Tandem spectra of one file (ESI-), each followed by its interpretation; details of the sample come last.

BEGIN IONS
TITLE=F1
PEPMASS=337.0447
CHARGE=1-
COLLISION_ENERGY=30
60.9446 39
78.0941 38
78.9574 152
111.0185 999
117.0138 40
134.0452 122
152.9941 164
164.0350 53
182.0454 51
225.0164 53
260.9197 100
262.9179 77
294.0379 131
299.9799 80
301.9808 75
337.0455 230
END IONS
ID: Ion C10H14N2O9P-, likely [M-H]- of C10H15N2O9P; structure open. RT 163 s.
Peak assignments: m/z 111.0185 C4H3N2O2-; m/z 134.0452 C4H8NO4-; m/z 152.9941 C3H6O5P-; m/z 164.0350 C8H6NO3-; m/z 182.0454 C8H8NO4-; m/z 225.0164 C6H10O7P-; m/z 294.0379 C9H13NO8P- (loss of HNCO); m/z 337.0455 C10H14N2O9P- (precursor)
Chance of each structure for C10H15N2O9P [M-H]-: COP(=O)(O)OCC1OC(n2ccc(=O)[nH]c2=O)C(O)C1O 0.45; O=c1ccn(C2OC(C(O)CP(=O)(O)O)C(O)C2O)c(=O)[nH]1 0.13; COC1C(O)C(COP(=O)(O)O)OC1n1ccc(=O)[nH]c1=O 0.10; something else 0.32

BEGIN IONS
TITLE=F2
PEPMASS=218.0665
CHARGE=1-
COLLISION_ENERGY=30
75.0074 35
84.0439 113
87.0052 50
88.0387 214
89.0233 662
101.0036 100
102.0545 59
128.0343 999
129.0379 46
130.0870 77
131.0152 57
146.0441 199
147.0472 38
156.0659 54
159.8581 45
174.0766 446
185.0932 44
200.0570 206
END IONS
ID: The ion is C8H12NO6-. RT 150 s.
Peak assignments: m/z 84.0439 C4H6NO-; m/z 89.0233 C3H5O3-; m/z 102.0545 C4H8NO2-; m/z 128.0343 C5H6NO3- (loss of C3H6O3); m/z 130.0870 C6H12NO2- (loss of C2O4); m/z 146.0441 C5H8NO4- (loss of C3H4O2); m/z 156.0659 C7H10NO3- (loss of CH2O3); m/z 174.0766 C7H12NO4- (loss of CO2)

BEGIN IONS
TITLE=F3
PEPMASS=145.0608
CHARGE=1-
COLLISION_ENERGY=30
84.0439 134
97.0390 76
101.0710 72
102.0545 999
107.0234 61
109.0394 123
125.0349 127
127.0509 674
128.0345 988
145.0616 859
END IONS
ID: [M-H]- of C5H10N2O3: Glutamine, NC(=O)CCC(N)C(=O)O. RT 71 s.
Peak assignments: m/z 84.0439 C4H6NO- (loss of CH3NO2); m/z 101.0710 C4H9N2O- (loss of CO2); m/z 102.0545 C4H8NO2- (loss of HNCO); m/z 109.0394 C5H5N2O- (loss of 2 H2O); m/z 127.0509 C5H7N2O2- (loss of H2O); m/z 128.0345 C5H6NO3- (loss of NH3); m/z 145.0616 C5H9N2O3- (precursor)
Chance of each structure for C5H10N2O3 [M-H]-: Glutamine, NC(=O)CCC(N)C(=O)O 0.91; something else 0.09

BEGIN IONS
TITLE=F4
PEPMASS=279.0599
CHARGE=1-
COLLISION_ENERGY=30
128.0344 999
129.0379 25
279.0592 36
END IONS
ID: The ion is C10H12N2NaO6-. This ion alone may not settle the call. RT 114 s.
Peak assignments: m/z 128.0344 C5H6NO3-; m/z 279.0592 C10H12N2NaO6- (precursor)

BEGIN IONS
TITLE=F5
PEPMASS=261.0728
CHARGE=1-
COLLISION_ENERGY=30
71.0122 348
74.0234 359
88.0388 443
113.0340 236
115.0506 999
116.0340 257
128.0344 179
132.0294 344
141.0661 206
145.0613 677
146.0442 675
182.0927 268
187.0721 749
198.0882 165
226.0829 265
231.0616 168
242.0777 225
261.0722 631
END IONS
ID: Ion C9H13N2O7-, likely [M-H]- of C9H14N2O7; structure open. RT 100 s.
Peak assignments: m/z 74.0234 C2H4NO2-; m/z 88.0388 C3H6NO2-; m/z 113.0340 C4H5N2O2-; m/z 115.0506 C4H7N2O2-; m/z 116.0340 C4H6NO3-; m/z 128.0344 C5H6NO3-; m/z 132.0294 C4H6NO4-; m/z 141.0661 C6H9N2O2-; m/z 145.0613 C5H9N2O3-; m/z 146.0442 C5H8NO4-; m/z 187.0721 C7H11N2O4- (loss of C2H2O3); m/z 231.0616 C8H11N2O6- (loss of CH2O); m/z 261.0722 C9H13N2O7- (precursor)

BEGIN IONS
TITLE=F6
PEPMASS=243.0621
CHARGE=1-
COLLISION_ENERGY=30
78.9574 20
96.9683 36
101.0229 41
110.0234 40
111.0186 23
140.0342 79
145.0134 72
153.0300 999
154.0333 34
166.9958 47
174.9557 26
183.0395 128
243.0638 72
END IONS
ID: [M-H]-, C9H12N2O6, OCC1OC(c2cnc(O)nc2O)C(O)C1O, Pseudouridine [level 2]. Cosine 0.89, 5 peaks. RT 94 s.
Peak assignments: m/z 110.0234 C5H4NO2-; m/z 111.0186 C4H3N2O2-; m/z 140.0342 C6H6NO3-; m/z 153.0300 C6H5N2O3- (loss of C3H6O3); m/z 183.0395 C7H7N2O4- (loss of C2H4O2)

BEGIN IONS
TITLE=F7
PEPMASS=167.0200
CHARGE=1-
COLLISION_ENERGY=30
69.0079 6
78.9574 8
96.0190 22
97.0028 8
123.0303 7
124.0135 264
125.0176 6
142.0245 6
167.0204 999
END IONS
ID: [M-H]-, C5H4N4O3, O=c1[nH]c(=O)c2[nH]c(=O)[nH]c2[nH]1, Uric acid [level 2]. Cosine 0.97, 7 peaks. RT 104 s.
Peak assignments: m/z 96.0190 C3H2N3O- (loss of C2HNO2); m/z 97.0028 C3HN2O2- (loss of C2H2N2O); m/z 123.0303 C4H3N4O- (loss of CO2); m/z 124.0135 C4H2N3O2- (loss of HNCO); m/z 167.0204 C5H3N4O3- (precursor)

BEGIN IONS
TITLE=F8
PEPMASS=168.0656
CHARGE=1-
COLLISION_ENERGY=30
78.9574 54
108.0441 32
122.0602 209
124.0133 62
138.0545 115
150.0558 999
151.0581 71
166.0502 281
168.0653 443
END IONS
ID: Level 2: pyridoxine | C8H11NO3 | [M-H]- | Cc1ncc(CO)c(CO)c1O Isomers are not excluded. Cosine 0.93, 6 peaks. RT 109 s.
Peak assignments: m/z 108.0441 C6H6NO- (loss of C2H4O2); m/z 122.0602 C7H8NO- (loss of CH2O2); m/z 138.0545 C7H8NO2- (loss of CH2O); m/z 150.0558 C8H8NO2- (loss of H2O); m/z 168.0653 C8H10NO3- (precursor)

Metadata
Organism: Homo sapiens
Mass spectrometer: Agilent 6545 QTOF
Preparation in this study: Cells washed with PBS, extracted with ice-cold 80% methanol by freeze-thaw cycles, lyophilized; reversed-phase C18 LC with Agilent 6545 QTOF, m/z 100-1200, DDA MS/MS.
Run details: genotype: KDM2B knockdown (shKDM2B); material: breast cancer cells; strain: MDA-MB-231; extract: 80% methanol; chromatography: Reversed phase; Agilent InfityLab Poroshell 120 SB-C18 (100 x 2.1mm, 2.7um)
Study: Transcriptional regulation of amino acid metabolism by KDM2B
